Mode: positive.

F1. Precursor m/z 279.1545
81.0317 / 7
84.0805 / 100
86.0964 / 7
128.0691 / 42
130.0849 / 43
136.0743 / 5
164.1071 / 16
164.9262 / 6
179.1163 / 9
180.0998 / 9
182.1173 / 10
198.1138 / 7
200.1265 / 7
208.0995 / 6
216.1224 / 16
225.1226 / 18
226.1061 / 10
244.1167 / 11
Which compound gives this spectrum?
Ion C11H23N2O6+, likely [M+H]+ of C11H22N2O6; structure open. Likely class: Carboxylic acids and derivatives. Confidence 0.96. Retention time: 0.2 min.
Chance of each structure for C11H22N2O6 [M+H]+: NC(CCCCNCC(=O)C(O)C(O)CO)C(=O)O 0.40; NC(CCCCNCC1(O)OCC(O)C1O)C(=O)O 0.23; something else 0.37
Peak assignments: 84.0805 = C5H10N+; 86.0964 = C5H12N+; 128.0691 = C6H10NO2+; 130.0849 = C6H12NO2+; 136.0743 = C8H10NO+; 179.1163 = C10H15N2O+; 180.0998 = C10H14NO2+; 200.1265 = C10H18NO3+; 216.1224 = C10H18NO4+; 225.1226 = C11H17N2O3+; 226.1061 = C11H16NO4+; 244.1167 = C11H18NO5+

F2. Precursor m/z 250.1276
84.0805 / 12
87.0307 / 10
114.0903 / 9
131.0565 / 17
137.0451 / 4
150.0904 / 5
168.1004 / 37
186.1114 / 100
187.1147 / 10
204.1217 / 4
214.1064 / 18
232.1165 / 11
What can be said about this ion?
Ion C10H20NO6+, likely [M+H]+ of C10H19NO6; structure open. Likely class: Carboxylic acids and derivatives. Confidence 0.99. Retention time: 0.3 min.
Chance of each structure for C10H19NO6 [M+H]+: CC(C)C(NCC(=O)C(O)C(O)CO)C(=O)O 0.30; O=C(O)CCCCNCC1(O)OCC(O)C1O 0.08; something else 0.62
Peak assignments: 84.0805 = C5H10N+; 114.0903 = C6H12NO+; 150.0904 = C9H12NO+; 168.1004 = C9H14NO2+; 186.1114 = C9H16NO3+; 204.1217 = C9H18NO4+; 214.1064 = C10H16NO4+; 232.1165 = C10H18NO5+

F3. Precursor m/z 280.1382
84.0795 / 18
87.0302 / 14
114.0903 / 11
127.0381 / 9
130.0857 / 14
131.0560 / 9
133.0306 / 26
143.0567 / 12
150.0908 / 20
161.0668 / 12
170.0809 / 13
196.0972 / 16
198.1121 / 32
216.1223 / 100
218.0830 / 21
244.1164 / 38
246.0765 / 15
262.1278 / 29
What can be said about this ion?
Ion C11H22NO7+, likely [M+H]+ of C11H21NO7; structure open. Likely class: Carboxylic acids and derivatives. Confidence 0.95. Retention time: 0.3 min.
Chance of each structure for C11H21NO7 [M+H]+: CC(C)C(NCC(=O)C(O)C(O)C(O)CO)C(=O)O 0.22; N-(1-Deoxy-1-fructosyl)valine, CC(C)C(NCC1(O)OC(CO)C(O)C1O)C(=O)O 0.20; N-(1-deoxy-fructopyranos-1-yl)-valine betaine, CC(C)C(NCC1(O)OCC(O)C(O)C1O)C(=O)O 0.19; CC(C)C(NC(C=O)C(O)C(O)C(O)CO)C(=O)O 0.08; something else 0.31
Peak assignments: 84.0795 = C5H10N+; 114.0903 = C6H12NO+; 127.0381 = C6H7O3+; 130.0857 = C6H12NO2+; 150.0908 = C9H12NO+; 198.1121 = C10H16NO3+; 216.1223 = C10H18NO4+; 244.1164 = C11H18NO5+; 262.1278 = C11H20NO6+

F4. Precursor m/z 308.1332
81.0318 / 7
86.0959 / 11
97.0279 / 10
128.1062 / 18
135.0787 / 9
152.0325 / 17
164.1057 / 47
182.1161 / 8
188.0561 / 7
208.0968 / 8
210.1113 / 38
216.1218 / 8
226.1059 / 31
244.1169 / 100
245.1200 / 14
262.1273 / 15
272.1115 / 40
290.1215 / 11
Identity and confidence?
Ion C12H22NO8+, likely [M+H]+ of C12H21NO8; structure open. Confidence 0.98. Retention time: 0.4 min.
Chance of each structure for C12H21NO8 [M+H]+: CC(C)CC(NC(=O)C1OC(O)C(O)C(O)C1O)C(=O)O (in silico) 0.17; CC(C)CC(NC(=O)C(O)C(O)C(O)C(O)C=O)C(=O)O (in silico) 0.04; something else 0.79
Peak assignments: 86.0959 = C5H12N+; 97.0279 = C5H5O2+; 128.1062 = C7H14NO+; 135.0787 = C9H11O+; 152.0325 = C7H6NO3+; 164.1057 = C10H14NO+; 182.1161 = C10H16NO2+; 210.1113 = C11H16NO3+; 216.1218 = C10H18NO4+; 226.1059 = C11H16NO4+; 244.1169 = C11H18NO5+; 262.1273 = C11H20NO6+; 272.1115 = C12H18NO6+; 290.1215 = C12H20NO7+

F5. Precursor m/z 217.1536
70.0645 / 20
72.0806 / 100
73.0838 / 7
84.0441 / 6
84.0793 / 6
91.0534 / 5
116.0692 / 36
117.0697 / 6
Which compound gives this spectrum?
Ion C10H21N2O3+, likely [M+H]+ of C10H20N2O3; structure open. Likely class: Carboxylic acids and derivatives. Confidence 0.97. Retention time: 0.4 min.
Chance of each structure for C10H20N2O3 [M+H]+: Valylvaline, CC(C)C(N)C(=O)NC(C(=O)O)C(C)C 0.16; something else 0.84
Peak assignments: 70.0645 = C4H8N+; 72.0806 = C4H10N+; 84.0441 = C4H6NO+; 84.0793 = C5H10N+; 91.0534 = C7H7+; 116.0692 = C5H10NO2+

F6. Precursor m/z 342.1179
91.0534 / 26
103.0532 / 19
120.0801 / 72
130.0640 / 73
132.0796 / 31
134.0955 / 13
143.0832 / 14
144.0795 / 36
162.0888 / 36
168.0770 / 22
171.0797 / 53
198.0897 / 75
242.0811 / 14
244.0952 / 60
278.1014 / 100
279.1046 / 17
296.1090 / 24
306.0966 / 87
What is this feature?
Ion C15H20NO8+, likely [M+H]+ of C15H19NO8; structure open. Likely class: Carboxylic acids and derivatives. Confidence 0.98. Retention time: 0.4 min.
Chance of each structure for C15H19NO8 [M+H]+: O=C(O)C(Cc1ccccc1)NCC(=O)C(O)C(O)C(O)C(=O)O 0.13; O=C(O)C(Cc1ccccc1)NC(=O)C1OC(O)C(O)C(O)C1O (in silico) 0.11; something else 0.76
Peak assignments: 91.0534 = C7H7+; 103.0532 = C8H7+; 120.0801 = C8H10N+; 130.0640 = C9H8N+; 132.0796 = C9H10N+; 134.0955 = C9H12N+; 144.0795 = C10H10N+; 168.0770 = C9H12O3+•; 171.0797 = C12H11O+; 198.0897 = C13H12NO+; 244.0952 = C14H14NO3+; 278.1014 = C14H16NO5+; 296.1090 = C14H18NO6+; 306.0966 = C15H16NO6+

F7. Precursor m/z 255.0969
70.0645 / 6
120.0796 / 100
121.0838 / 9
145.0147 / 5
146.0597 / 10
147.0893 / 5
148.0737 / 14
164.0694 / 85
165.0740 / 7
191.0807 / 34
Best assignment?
Ion formula C11H15N2O5+; adduct and structure open. Confidence 0.98. Retention time: 1.0 min.
Peak assignments: 70.0645 = C4H8N+; 120.0796 = C8H10N+; 146.0597 = C9H8NO+; 148.0737 = C9H10NO+; 164.0694 = C9H10NO2+; 191.0807 = C10H11N2O2+

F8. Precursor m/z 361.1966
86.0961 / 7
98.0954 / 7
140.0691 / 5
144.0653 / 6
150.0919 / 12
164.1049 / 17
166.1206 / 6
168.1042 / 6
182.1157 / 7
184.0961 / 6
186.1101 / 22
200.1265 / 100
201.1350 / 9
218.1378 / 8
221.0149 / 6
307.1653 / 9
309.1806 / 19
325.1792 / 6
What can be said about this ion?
Ion formula C16H29N2O7+; adduct and structure open. Confidence 0.93. Retention time: 1.1 min.
Peak assignments: 86.0961 = C5H12N+; 98.0954 = C6H12N+; 140.0691 = C7H10NO2+; 144.0653 = C6H10NO3+; 164.1049 = C10H14NO+; 166.1206 = C10H16NO+; 182.1157 = C10H16NO2+; 184.0961 = C9H14NO3+; 186.1101 = C9H16NO3+; 200.1265 = C10H18NO3+; 218.1378 = C10H20NO4+

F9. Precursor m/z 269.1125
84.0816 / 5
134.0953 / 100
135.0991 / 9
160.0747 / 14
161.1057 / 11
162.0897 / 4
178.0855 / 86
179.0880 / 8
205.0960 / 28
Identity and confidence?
Ion C12H17N2O5+, likely [M+H]+ of C12H16N2O5; structure open. Likely class: Carboxylic acids and derivatives. Confidence 0.93. Retention time: 1.8 min.
Chance of each structure for C12H16N2O5 [M+H]+: NC(CCCCn1c(C=O)ccc1C(=O)O)C(=O)O (in silico) 0.19; something else 0.81
Peak assignments: 134.0953 = C9H12N+; 160.0747 = C10H10NO+; 161.1057 = C10H13N2+; 162.0897 = C10H12NO+; 178.0855 = C10H12NO2+; 205.0960 = C11H13N2O2+

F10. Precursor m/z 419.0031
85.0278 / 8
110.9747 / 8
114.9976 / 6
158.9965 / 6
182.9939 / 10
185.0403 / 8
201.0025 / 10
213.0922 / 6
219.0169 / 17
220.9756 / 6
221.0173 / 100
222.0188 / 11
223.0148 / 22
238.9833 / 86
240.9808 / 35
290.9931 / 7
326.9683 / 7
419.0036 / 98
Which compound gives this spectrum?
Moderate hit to Sucralose, OCC1OC(OC2(CCl)OC(CCl)C(O)C2O)C(O)C(O)C1Cl; C12H19Cl3O8 as [M+Na]+. The formula is firmer than the structure. Class: Organooxygen compounds. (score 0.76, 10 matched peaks). Retention time: 2.5 min.
Peak assignments: 85.0278 = C4H5O2+; 221.0173 = C6H11ClNaO5+; 238.9833 = C6H10Cl2NaO4+; 419.0036 = C12H19Cl3NaO8+ precursor

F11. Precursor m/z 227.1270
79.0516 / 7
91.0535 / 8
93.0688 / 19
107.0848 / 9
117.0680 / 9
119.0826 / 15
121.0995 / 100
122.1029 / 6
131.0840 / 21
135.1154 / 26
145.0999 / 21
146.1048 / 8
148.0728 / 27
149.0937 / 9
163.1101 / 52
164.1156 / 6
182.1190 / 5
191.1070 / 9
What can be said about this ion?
Ion C12H19O4+, likely [M+H]+ of C12H18O4; structure open. Confidence 0.92. Retention time: 2.9 min.
Chance of each structure for C12H18O4 [M+H]+: 12-hydroxyjasmonic acid, O=C(O)CC1CCC(=O)C1CC=CCCO 0.16; 5-[4-(5-oxooxolan-2-yl)butyl]oxolan-2-one, O=C1CCC(CCCCC2CCC(=O)O2)O1 0.10; 3-(2-oxo-1-oxaspiro[4.5]decan-4-yl)propanoic acid, O=C(O)CCC1CC(=O)OC12CCCCC2 0.03; something else 0.71
Peak assignments: 91.0535 = C7H7+; 93.0688 = C7H9+; 107.0848 = C8H11+; 117.0680 = C9H9+; 121.0995 = C9H13+; 131.0840 = C10H11+; 135.1154 = C10H15+; 145.0999 = C11H13+; 163.1101 = C11H15O+

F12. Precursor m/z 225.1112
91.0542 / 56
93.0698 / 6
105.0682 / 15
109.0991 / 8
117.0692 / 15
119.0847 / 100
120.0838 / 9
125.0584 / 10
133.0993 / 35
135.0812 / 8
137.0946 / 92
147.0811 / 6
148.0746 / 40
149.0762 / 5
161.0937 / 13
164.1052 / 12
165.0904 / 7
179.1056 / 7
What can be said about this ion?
Ion formula C12H17O4+; adduct and structure open. Confidence 1.00. Retention time: 2.9 min.
Peak assignments: 91.0542 = C7H7+; 93.0698 = C7H9+; 105.0682 = C8H9+; 117.0692 = C9H9+; 119.0847 = C9H11+; 125.0584 = C7H9O2+; 133.0993 = C10H13+; 137.0946 = C9H13O+; 165.0904 = C10H13O2+; 179.1056 = C11H15O2+

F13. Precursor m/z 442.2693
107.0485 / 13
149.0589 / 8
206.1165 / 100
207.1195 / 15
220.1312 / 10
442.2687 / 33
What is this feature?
Ion C25H36N3O4+, likely [M+H]+ of C25H35N3O4; structure open. Confidence 0.99. Retention time: 3.1 min.
Chance of each structure for C25H35N3O4 [M+H]+: O=C(CCc1ccccc1O)NCCCCNCCCNC(=O)CCc1ccccc1O (in silico) 0.14; something else 0.86
Peak assignments: 107.0485 = C7H7O+; 149.0589 = C9H9O2+; 206.1165 = C12H16NO2+; 220.1312 = C13H18NO2+; 442.2687 = C25H36N3O4+ precursor

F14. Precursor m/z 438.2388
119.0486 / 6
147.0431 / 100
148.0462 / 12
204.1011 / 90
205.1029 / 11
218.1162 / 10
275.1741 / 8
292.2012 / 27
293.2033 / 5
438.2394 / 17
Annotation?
[M+H]+ of C25H31N3O4. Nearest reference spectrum Dicoumaroyl Spermidine, O=C(C=Cc1ccc(O)cc1)NCCCCNCCCNC(=O)C=Cc1ccc(O)cc1; the fit is partial, so an isomer is as likely. (Benzenoids > Benzene and substituted derivatives). Retention time: 3.3 min.
Peak assignments: 119.0486 = C8H7O+; 147.0431 = C9H7O2+; 204.1011 = C12H14NO2+; 275.1741 = C16H23N2O2+; 438.2394 = C25H32N3O4+ precursor

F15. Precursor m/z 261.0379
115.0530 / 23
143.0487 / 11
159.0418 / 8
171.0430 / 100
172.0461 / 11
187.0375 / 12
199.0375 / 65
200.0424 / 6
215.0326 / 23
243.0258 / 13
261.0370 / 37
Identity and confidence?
Ion C13H9O6+, likely [M+H]+ of C13H8O6; structure open. Confidence 0.94. Retention time: 3.4 min.
Chance of each structure for C13H8O6 [M+H]+: Urolithin D, O=c1oc2c(O)c(O)ccc2c2cc(O)c(O)cc12 0.36; 6-(2-carboxyethenyl)-4-oxochromene-2-carboxylic acid, O=C(O)C=Cc1ccc2oc(C(=O)O)cc(=O)c2c1 0.03; something else 0.61
Peak assignments: 115.0530 = C9H7+; 143.0487 = C10H7O+; 171.0430 = C11H7O2+; 187.0375 = C11H7O3+; 199.0375 = C12H7O3+; 215.0326 = C12H7O4+; 243.0258 = C13H7O5+; 261.0370 = C13H9O6+ precursor

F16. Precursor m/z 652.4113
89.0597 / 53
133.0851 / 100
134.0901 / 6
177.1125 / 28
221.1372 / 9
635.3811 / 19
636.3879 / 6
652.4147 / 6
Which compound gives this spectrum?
Ion formula C28H62NO15+; adduct and structure open. Likely class: Organooxygen compounds. Confidence 1.00. Retention time: 3.5 min.
Peak assignments: 89.0597 = C4H9O2+; 133.0851 = C6H13O3+; 177.1125 = C11H15NO+•; 221.1372 = C10H21O5+; 635.3811 = C28H59O15+

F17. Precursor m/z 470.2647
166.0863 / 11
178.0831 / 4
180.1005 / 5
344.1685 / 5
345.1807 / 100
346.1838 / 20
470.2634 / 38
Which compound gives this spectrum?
Ion formula C26H36N3O5+; adduct and structure open. Possibly formed in the source. Confidence 0.93. Retention time: 3.9 min.
Peak assignments: 180.1005 = C10H14NO2+; 345.1807 = C24H25O2+; 470.2634 = C26H36N3O5+ precursor

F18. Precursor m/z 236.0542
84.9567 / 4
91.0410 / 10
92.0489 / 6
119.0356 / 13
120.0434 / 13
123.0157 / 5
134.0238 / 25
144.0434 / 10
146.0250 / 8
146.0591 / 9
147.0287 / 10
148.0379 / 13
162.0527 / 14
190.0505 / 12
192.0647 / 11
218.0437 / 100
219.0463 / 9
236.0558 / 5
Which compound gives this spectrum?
Ion C11H10NO5+, likely [M+H]+ of C11H9NO5; structure open. Confidence 0.86. Retention time: 4.0 min.
Peak assignments: 92.0489 = C6H6N+; 119.0356 = C7H5NO+•; 120.0434 = C7H6NO+; 144.0434 = C9H6NO+; 146.0591 = C9H8NO+; 148.0379 = C8H6NO2+; 162.0527 = C9H8NO2+; 192.0647 = C10H10NO3+; 218.0437 = C11H8NO4+; 236.0558 = C11H10NO5+ precursor

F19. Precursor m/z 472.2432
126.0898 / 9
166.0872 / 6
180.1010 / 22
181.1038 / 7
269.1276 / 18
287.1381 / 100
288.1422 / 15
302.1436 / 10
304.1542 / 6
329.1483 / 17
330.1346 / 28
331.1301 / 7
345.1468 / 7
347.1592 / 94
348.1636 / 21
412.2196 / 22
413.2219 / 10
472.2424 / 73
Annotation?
Ion C25H34N3O6+, likely [M+H]+ of C25H33N3O6; structure open. Likely class: Tetrapyrroles and derivatives. Confidence 0.90. Retention time: 4.3 min.
Peak assignments: 126.0898 = C7H12NO+; 180.1010 = C10H14NO2+; 269.1276 = C16H17N2O2+; 287.1381 = C16H19N2O3+; 329.1483 = C18H21N2O4+; 331.1301 = C22H19O3+; 345.1468 = C23H21O3+; 347.1592 = C18H23N2O5+; 412.2196 = C23H30N3O4+; 472.2424 = C25H34N3O6+ precursor

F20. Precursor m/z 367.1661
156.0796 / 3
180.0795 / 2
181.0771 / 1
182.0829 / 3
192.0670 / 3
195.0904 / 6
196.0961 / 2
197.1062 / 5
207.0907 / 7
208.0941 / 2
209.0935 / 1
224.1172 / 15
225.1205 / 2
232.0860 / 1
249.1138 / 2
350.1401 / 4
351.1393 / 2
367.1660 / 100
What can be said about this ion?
Level 3: C22H18N6 | [M+H]+ | Rilpivirine or isomer | Cc1cc(C=CC#N)cc(C)c1Nc1ccnc(Nc2ccc(C#N)cc2)n1. Retention time: 4.4 min.
Peak assignments: 156.0796 = C11H10N+; 180.0795 = C13H10N+; 182.0829 = C12H10N2+•; 192.0670 = C13H8N2+•; 195.0904 = C13H11N2+; 197.1062 = C13H13N2+; 207.0907 = C14H11N2+; 224.1172 = C14H14N3+; 232.0860 = C15H10N3+; 367.1660 = C22H19N6+ precursor

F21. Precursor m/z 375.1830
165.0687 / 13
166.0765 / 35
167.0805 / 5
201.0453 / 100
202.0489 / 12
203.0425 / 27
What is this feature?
C21H27ClN2O2, seen as [M+H]+. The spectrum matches Hydroxyzine, OCCOCCN1CCN(C(c2ccccc2)c2ccc(Cl)cc2)CC1 (MSI level 2). Regioisomers cannot be ruled out by MS2. Retention time: 4.5 min.
Peak assignments: 165.0687 = C13H9+; 166.0765 = C13H10+•; 201.0453 = C13H10Cl+

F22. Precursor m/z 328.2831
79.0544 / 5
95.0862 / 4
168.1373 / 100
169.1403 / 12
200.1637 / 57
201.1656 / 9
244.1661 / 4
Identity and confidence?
Ion formula C19H38NO3+; adduct and structure open. Confidence 0.98. Retention time: 5.2 min.
Peak assignments: 79.0544 = C6H7+; 168.1373 = C10H18NO+; 200.1637 = C11H22NO2+

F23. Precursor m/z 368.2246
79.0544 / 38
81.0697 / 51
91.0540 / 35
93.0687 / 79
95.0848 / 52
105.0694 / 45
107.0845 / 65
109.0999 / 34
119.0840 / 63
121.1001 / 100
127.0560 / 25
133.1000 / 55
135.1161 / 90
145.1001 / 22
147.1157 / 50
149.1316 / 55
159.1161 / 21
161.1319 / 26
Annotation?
Ion formula C20H34NO3S+; adduct and structure open. Confidence 0.99. Retention time: 5.4 min.
Peak assignments: 79.0544 = C6H7+; 81.0697 = C6H9+; 91.0540 = C7H7+; 93.0687 = C7H9+; 95.0848 = C7H11+; 105.0694 = C8H9+; 107.0845 = C8H11+; 109.0999 = C8H13+; 119.0840 = C9H11+; 121.1001 = C9H13+; 127.0560 = C7H11S+; 133.1000 = C10H13+; 135.1161 = C10H15+; 145.1001 = C11H13+; 147.1157 = C11H15+; 149.1316 = C11H17+; 159.1161 = C12H15+; 161.1319 = C12H17+

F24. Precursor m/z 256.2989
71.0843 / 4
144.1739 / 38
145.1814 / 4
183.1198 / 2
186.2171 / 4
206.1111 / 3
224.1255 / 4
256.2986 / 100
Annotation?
Ion formula C17H38N+; adduct and structure open. Likely class: Organonitrogen compounds. Confidence 1.00. Retention time: 5.5 min.
Peak assignments: 71.0843 = C5H11+; 144.1739 = C9H22N+; 256.2986 = C17H38N+ precursor

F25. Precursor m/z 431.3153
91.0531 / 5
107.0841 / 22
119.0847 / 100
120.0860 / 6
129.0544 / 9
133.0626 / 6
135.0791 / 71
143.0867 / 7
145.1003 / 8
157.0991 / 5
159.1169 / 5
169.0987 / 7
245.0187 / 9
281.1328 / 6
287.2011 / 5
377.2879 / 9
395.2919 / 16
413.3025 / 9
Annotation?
Ion formula C27H43O4+; adduct and structure open. Confidence 0.99. Retention time: 5.7 min.
Peak assignments: 91.0531 = C7H7+; 107.0841 = C8H11+; 119.0847 = C9H11+; 129.0544 = C6H9O3+; 135.0791 = C9H11O+; 145.1003 = C11H13+; 157.0991 = C12H13+; 395.2919 = C27H39O2+; 413.3025 = C27H41O3+

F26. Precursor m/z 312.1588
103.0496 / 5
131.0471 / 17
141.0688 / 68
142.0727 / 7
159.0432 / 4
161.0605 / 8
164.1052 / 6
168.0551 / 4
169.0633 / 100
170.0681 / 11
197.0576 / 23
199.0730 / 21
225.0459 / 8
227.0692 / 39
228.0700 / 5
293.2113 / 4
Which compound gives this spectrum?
Ion formula C19H22NO3+; adduct and structure open. Likely class: Benzodioxoles. Confidence 1.00. Retention time: 6.0 min.
Peak assignments: 141.0688 = C11H9+; 159.0432 = C10H7O2+; 164.1052 = C10H14NO+; 169.0633 = C12H9O+; 197.0576 = C13H9O2+; 199.0730 = C13H11O2+; 227.0692 = C14H11O3+

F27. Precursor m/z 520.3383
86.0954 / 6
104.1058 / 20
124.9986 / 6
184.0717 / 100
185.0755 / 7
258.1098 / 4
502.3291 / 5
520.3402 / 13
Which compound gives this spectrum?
[M+H]+ of LPC 18:2, C26H50NO7P (rule-based lipid annotation). Retention time: 6.3 min.
Peak assignments: 86.0954 = C5H12N+; 104.1058 = C5H14NO+; 124.9986 = C2H6O4P+; 184.0717 = C5H15NO4P+; 258.1098 = C15H16NO3+; 520.3402 = C26H51NO7P+ precursor

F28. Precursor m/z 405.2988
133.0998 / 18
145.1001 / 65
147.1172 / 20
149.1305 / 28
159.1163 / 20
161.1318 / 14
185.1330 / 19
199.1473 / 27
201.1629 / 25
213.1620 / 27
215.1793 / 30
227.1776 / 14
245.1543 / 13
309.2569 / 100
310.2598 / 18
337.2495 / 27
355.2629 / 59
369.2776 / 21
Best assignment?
Neutral formula C25H40O4 ([M+H]+); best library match methyl (3alpha)-3-hydroxy-12-oxocholan-24-oate, SMILES COC(=O)CCC(C)C1CCC2C3CCC4CC(O)CCC4(C)C3CC(=O)C12C. No standard was run, so an isomer is possible. Retention time: 6.5 min.
Peak assignments: 133.0998 = C10H13+; 145.1001 = C11H13+; 149.1305 = C11H17+; 159.1163 = C12H15+; 161.1318 = C12H17+; 199.1473 = C15H19+; 201.1629 = C15H21+; 213.1620 = C16H21+; 227.1776 = C17H23+; 309.2569 = C23H33+; 337.2495 = C24H33O+; 369.2776 = C25H37O2+

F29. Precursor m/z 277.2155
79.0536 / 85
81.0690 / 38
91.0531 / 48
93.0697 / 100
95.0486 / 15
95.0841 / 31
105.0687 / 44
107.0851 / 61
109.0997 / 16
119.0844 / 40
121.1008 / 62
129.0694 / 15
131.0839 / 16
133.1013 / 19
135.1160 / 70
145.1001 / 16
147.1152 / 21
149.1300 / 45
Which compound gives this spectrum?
Ion formula C18H29O2+; adduct and structure open. Confidence 1.00. Retention time: 6.5 min.
Peak assignments: 79.0536 = C6H7+; 81.0690 = C6H9+; 91.0531 = C7H7+; 93.0697 = C7H9+; 95.0486 = C6H7O+; 95.0841 = C7H11+; 105.0687 = C8H9+; 107.0851 = C8H11+; 109.0997 = C8H13+; 119.0844 = C9H11+; 121.1008 = C9H13+; 129.0694 = C10H9+; 131.0839 = C10H11+; 135.1160 = C10H15+; 145.1001 = C11H13+; 147.1152 = C11H15+

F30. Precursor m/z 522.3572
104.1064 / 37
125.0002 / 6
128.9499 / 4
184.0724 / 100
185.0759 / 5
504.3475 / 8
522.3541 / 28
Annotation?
Lipid: LPC 18:1 (C26H52NO7P, [M+H]+). Double-bond position and branching are not determined. Retention time: 6.7 min.
Peak assignments: 104.1064 = C5H14NO+; 184.0724 = C5H15NO4P+; 522.3541 = C26H53NO7P+ precursor

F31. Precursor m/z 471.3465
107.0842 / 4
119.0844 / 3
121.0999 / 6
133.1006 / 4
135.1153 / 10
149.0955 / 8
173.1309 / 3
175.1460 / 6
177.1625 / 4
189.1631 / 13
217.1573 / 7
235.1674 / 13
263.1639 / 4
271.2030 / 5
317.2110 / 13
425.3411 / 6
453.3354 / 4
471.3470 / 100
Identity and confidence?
C30H46O4, seen as [M+H]+. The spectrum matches Enoxolone, CC1(C(=O)O)CCC2(C)CCC3(C)C(=C2C1)CC(=O)C1C2(C)CCC(O)C(C)(C)C2CCC13C (MSI level 2). The spectrum does not separate it from CC1(C(=O)O)CCC2(C)CCC3(C)C(=CC(=O)C4C5(C)CCC(O)C(C)(C)C5CCC43C)C2C1. Retention time: 6.8 min.
Peak assignments: 107.0842 = C8H11+; 119.0844 = C9H11+; 121.0999 = C9H13+; 133.1006 = C10H13+; 135.1153 = C10H15+; 149.0955 = C10H13O+; 173.1309 = C13H17+; 175.1460 = C13H19+; 177.1625 = C13H21+; 189.1631 = C14H21+; 217.1573 = C15H21O+; 235.1674 = C15H23O2+; 271.2030 = C19H27O+; 453.3354 = C30H45O3+; 471.3470 = C30H47O4+ precursor

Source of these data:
Organism: Homo sapiens
Instrument: maXis
Preparation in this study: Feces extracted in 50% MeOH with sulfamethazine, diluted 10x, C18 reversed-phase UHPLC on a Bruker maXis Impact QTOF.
This injection: material: feces; method: C18 RP-UHPLC, Bruker maXis Impact; clinical group: HIV infection with opioid and methamphetamine addiction; extract: 50% methanol; treatment: no buffer
Title: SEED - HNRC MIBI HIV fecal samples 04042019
